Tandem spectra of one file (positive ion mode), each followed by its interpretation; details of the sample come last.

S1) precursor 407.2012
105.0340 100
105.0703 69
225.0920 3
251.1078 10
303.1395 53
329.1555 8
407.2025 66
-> Likely formula C29H26O2 ([M+H]+, ion C29H27O2+). Likely class: Benzene and substituted derivatives. RT = 6.6 min

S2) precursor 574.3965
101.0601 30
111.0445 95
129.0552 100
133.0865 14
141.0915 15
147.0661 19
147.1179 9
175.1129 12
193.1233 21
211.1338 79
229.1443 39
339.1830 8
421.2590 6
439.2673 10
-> Fragment formulas: 129.0552 C6H9O3+, 111.0445 C6H7O2+. Likely formula C30H52O9 ([M+NH4]+, ion C30H56NO9+). RT = 5.9 min

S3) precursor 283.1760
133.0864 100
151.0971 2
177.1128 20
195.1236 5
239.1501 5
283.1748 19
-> Composition C12H27O7+; not identified further. RT = 2.5 min

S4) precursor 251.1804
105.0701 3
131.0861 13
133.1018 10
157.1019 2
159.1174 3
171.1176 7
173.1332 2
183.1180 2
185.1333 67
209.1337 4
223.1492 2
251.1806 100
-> Assigned ions: 209.1337 C16H17+, 185.1333 C14H17+, 171.1176 C13H15+, 133.1018 C10H13+, 131.0861 C10H11+, 105.0701 C8H9+. Composition C19H23+; not identified further. RT = 6.8 min

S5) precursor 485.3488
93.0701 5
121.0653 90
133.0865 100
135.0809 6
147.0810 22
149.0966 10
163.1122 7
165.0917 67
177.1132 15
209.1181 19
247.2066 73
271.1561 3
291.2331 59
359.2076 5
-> Fragments: 247.2066 C17H27O+, 165.0917 C10H13O2+, 121.0653 C8H9O+. Likely formula C27H48O7 ([M+H]+, ion C27H49O7+). RT = 6.9 min.
Candidates for C27H48O7 [M+H]+, with the chance of each: CCCCCCCCCc1ccc(OCCOCCOCCOCCOCCOCCO)cc1, p=0.44 | CCCCCCC(C)(C)c1ccc(OCCOCCOCCOCCOCCOCCO)cc1, p=0.11 | CCCCCCCCCc1ccccc1OCCOCCOCCOCCOCCOCCO, p=0.09 | CCC(C)CCC(CC)c1ccc(OCCOCCOCCOCCOCCOCCO)cc1, p=0.05 | other, p=0.31

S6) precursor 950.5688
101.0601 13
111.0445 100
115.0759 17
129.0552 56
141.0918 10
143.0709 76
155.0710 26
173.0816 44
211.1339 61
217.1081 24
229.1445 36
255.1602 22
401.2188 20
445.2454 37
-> Assigned ions: 211.1339 C12H19O3+, 143.0709 C7H11O3+, 111.0445 C6H7O2+. Likely formula C47H80O18 ([M+NH4]+, ion C47H84NO18+). RT = 5.1 min

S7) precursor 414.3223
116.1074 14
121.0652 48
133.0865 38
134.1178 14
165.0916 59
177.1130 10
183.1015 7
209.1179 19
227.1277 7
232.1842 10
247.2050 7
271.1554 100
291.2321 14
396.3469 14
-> Likely formula C23H40O5 ([M+NH4]+, ion C23H44NO5+). RT = 7.0 min.
Candidates for C23H40O5 [M+NH4]+, with the chance of each: CCCCCCC(C)(C)c1ccc(OCCOCCOCCOCCO)cc1, p=0.30 | other, p=0.70

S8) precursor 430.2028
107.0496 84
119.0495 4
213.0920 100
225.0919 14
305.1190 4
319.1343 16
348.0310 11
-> Likely formula C27H24O4 ([M+NH4]+, ion C27H28NO4+). RT = 3.4 min.
Candidates for C27H24O4 [M+NH4]+, with the chance of each: Oc1ccccc1Cc1cccc(Cc2cccc(Cc3ccccc3O)c2O)c1O, p=0.25 | Oc1ccc(Cc2cc(Cc3ccc(O)c(Cc4ccc(O)cc4)c3)ccc2O)cc1, p=0.14 | Oc1ccccc1Cc1ccc(O)c(Cc2cc(Cc3ccccc3O)ccc2O)c1, p=0.05 | Oc1ccc(Cc2ccc(O)c(Cc3cc(Cc4ccc(O)cc4)ccc3O)c2)cc1, p=0.04 | other, p=0.52

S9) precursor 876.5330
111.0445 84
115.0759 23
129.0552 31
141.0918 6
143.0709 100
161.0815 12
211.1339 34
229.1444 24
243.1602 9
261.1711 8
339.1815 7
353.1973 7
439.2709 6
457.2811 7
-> Likely formula C44H74O16 ([M+NH4]+, ion C44H78NO16+). RT = 6.1 min.
Candidates for C44H74O16 [M+NH4]+, with the chance of each: COC(=O)CCCCC(=O)OCCCCCCOC(=O)CCCCC(=O)OCCCCCCOC(=O)CCCCC(=O)OCCCCCCOC(=O)CCCCC(=O)OC (in silico), p=0.12 | other, p=0.88

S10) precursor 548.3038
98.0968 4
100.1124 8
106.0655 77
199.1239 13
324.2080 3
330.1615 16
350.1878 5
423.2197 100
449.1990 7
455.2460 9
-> Assigned ions: 423.2197 C27H27N4O+, 106.0655 C7H8N+. Likely formula C34H37N5O2 ([M+H]+, ion C34H38N5O2+). Likely class: Benzene and substituted derivatives. RT = 4.3 min.
Candidates for C34H37N5O2 [M+H]+, with the chance of each: Nc1ccc(Cc2ccc(NC(=O)Nc3ccc(Cc4ccc(NC(=O)NC5CCCCC5)cc4)cc3)cc2)cc1 (in silico), p=0.14 | other, p=0.86

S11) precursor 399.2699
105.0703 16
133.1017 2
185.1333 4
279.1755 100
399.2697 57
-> Best ion formula, uncertain: C29H35O+. RT = 8.5 min

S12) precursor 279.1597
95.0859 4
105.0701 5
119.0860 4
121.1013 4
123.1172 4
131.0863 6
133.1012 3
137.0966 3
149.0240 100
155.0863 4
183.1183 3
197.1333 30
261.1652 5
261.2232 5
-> Likely formula C16H22O4 ([M+H]+, ion C16H23O4+). RT = 6.5 min.
Candidates for C16H22O4 [M+H]+, with the chance of each: Dibutyl phthalate, CCCCOC(=O)c1ccccc1C(=O)OCCCC, p=0.26 | other, p=0.74

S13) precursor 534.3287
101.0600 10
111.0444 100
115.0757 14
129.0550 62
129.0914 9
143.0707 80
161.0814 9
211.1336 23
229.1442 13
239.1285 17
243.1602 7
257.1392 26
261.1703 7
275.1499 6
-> Peaks explained: 143.0707 C7H11O3+, 111.0444 C6H7O2+. Likely formula C26H44O10 ([M+NH4]+, ion C26H48NO10+). RT = 4.6 min.
Candidates for C26H44O10 [M+NH4]+, with the chance of each: COC(=O)CCCCCOC(=O)CCCCCOC(=O)CCCCCOC(=O)CCCCC(=O)OC (in silico), p=0.10 | other, p=0.90

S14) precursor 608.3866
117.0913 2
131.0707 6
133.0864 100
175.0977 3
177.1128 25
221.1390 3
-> [M+NH4]+ of C26H54O14: HO-PEG13-OH, OCCOCCOCCOCCOCCOCCOCCOCCOCCOCCOCCOCCOCCO. Likely class: Organooxygen compounds. RT = 2.5 min.
Candidates for C26H54O14 [M+NH4]+, with the chance of each: HO-PEG13-OH, OCCOCCOCCOCCOCCOCCOCCOCCOCCOCCOCCOCCOCCO, p=0.93 | other, p=0.07

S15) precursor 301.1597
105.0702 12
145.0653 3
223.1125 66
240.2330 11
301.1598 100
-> Likely formula C22H20O ([M+H]+, ion C22H21O+). RT = 8.5 min

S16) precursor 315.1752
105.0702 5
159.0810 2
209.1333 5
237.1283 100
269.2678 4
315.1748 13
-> Main product ions: 237.1283 C17H17O+, 209.1333 C16H17+, 105.0702 C8H9+. Composition C23H23O+; not identified further. RT = 8.3 min

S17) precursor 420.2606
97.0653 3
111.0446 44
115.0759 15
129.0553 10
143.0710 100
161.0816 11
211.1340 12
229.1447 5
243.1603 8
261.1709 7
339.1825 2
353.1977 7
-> Likely formula C20H34O8 ([M+NH4]+, ion C20H38NO8+). RT = 3.8 min.
Candidates for C20H34O8 [M+NH4]+, with the chance of each: COC(=O)CCCCC(=O)OCCCCCCOC(=O)CCCCC(=O)OC (in silico), p=0.17 | other, p=0.83

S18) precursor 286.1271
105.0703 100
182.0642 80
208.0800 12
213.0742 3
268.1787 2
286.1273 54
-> Likely formula C17H19NOS ([M+H]+, ion C17H20NOS+). Likely class: Benzene and substituted derivatives. RT = 5.3 min

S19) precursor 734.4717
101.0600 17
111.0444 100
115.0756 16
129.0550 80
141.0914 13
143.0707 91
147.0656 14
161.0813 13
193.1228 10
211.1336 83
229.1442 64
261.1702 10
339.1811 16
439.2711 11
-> Likely formula C37H64O13 ([M+NH4]+, ion C37H68NO13+). RT = 4.8 min

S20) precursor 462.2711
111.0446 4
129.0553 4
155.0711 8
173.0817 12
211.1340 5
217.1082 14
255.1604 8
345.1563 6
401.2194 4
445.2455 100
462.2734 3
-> Peaks explained: 445.2455 C22H37O9+, 345.1563 C16H25O8+, 255.1604 C14H23O4+, 217.1082 C10H17O5+, 173.0817 C8H13O4+, 155.0711 C8H11O3+. Likely formula C22H36O9 ([M+NH4]+, ion C22H40NO9+). RT = 3.6 min

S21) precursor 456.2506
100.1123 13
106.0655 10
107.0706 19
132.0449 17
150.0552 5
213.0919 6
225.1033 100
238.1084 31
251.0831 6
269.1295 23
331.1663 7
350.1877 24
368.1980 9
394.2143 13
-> Likely formula C25H33N3O5 ([M+H]+, ion C25H34N3O5+). Likely class: Benzene and substituted derivatives. RT = 3.6 min.
Candidates for C25H33N3O5 [M+H]+, with the chance of each: O=C(Nc1ccc(Cc2ccc(NC(=O)OCCOCCO)cc2)cc1)NC1CCCCC1 (in silico), p=0.13 | other, p=0.87

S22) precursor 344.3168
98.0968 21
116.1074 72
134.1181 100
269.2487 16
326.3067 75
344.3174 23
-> Likely formula C20H41NO3 ([M+H]+, ion C20H42NO3+). RT = 7.8 min.
Candidates for C20H41NO3 [M+H]+, with the chance of each: N,N-bis(2-hydroxypropyl)tetradecanamide, CCCCCCCCCCCCCC(=O)N(CC(C)O)CC(C)O, p=0.48 | other, p=0.52

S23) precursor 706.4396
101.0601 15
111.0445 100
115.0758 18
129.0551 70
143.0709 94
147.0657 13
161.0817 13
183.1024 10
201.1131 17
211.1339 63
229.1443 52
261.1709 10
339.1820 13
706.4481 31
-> Likely formula C35H60O13 ([M+NH4]+, ion C35H64NO13+). RT = 4.5 min

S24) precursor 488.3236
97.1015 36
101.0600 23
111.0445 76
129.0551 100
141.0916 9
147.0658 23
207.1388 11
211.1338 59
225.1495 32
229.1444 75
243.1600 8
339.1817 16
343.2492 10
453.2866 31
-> Best ion formula, uncertain: C25H46NO8+. RT = 5.4 min

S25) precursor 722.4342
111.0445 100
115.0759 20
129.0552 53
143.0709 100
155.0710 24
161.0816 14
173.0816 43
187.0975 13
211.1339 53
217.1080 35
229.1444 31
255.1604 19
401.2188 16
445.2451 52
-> Assigned ions: 211.1339 C12H19O3+, 143.0709 C7H11O3+, 129.0552 C6H9O3+, 111.0445 C6H7O2+. Likely formula C35H60O14 ([M+NH4]+, ion C35H64NO14+). RT = 4.1 min

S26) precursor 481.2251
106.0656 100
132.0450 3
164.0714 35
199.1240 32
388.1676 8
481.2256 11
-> Likely formula C29H28N4O3 ([M+H]+, ion C29H29N4O3+). Likely class: Benzene and substituted derivatives. RT = 3.4 min.
Candidates for C29H28N4O3 [M+H]+, with the chance of each: COC(=O)Nc1ccc(Cc2ccc(NC(=O)Nc3ccc(Cc4ccc(N)cc4)cc3)cc2)cc1 (in silico), p=0.18 | other, p=0.82

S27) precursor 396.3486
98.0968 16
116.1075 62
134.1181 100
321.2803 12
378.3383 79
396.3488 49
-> Likely formula C24H45NO3 ([M+H]+, ion C24H46NO3+). Likely class: Fatty Acyls. RT = 8.6 min

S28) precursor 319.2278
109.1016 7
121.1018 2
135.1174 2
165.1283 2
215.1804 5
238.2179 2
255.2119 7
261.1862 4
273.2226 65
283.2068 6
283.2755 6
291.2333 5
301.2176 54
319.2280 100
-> Likely formula C20H30O3 ([M+H]+, ion C20H31O3+). RT = 5.3 min.
Candidates for C20H30O3 [M+H]+, with the chance of each: Steviol, C=C1CC23CCC4C(C)(C(=O)O)CCCC4(C)C2CCC1(O)C3, p=0.26 | Isosteviol, CC12CCC3C(CCC4C(C)(C(=O)O)CCCC34C)(CC1=O)C2, p=0.14 | CC12CCC3C(CCC4C(C)(C(=O)O)CCCC43C)(C1)C(=O)C2, p=0.09 | other, p=0.51

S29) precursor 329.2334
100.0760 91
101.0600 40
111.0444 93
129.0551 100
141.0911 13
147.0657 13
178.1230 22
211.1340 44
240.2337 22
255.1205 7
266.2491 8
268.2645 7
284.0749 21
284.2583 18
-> Composition C18H33O5+; not identified further. RT = 4.7 min

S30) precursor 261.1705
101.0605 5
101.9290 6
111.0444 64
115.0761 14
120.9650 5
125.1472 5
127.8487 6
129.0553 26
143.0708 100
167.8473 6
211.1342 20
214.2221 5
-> Likely formula C13H24O5 ([M+H]+, ion C13H25O5+). RT = 3.1 min.
Candidates for C13H24O5 [M+H]+, with the chance of each: 6-O-(6-hydroxyhexyl) 1-O-methyl hexanedioate, COC(=O)CCCCC(=O)OCCCCCCO, p=0.27 | O=C(O)CCCCCC(=O)OCCCCCCO (in silico), p=0.11 | other, p=0.62

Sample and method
Organism: Homo sapiens
Instrument: LTQ Orbitrap Velos
Preparation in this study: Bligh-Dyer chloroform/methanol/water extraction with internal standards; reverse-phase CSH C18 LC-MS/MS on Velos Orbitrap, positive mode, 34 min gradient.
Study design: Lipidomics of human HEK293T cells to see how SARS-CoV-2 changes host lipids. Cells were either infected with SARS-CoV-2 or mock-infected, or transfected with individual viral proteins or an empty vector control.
Material: cells
Treatment: SARS-CoV-2 infection (USA-WA1/2020)
Strain: HEK293T-ACE2
Time: 24 h
Data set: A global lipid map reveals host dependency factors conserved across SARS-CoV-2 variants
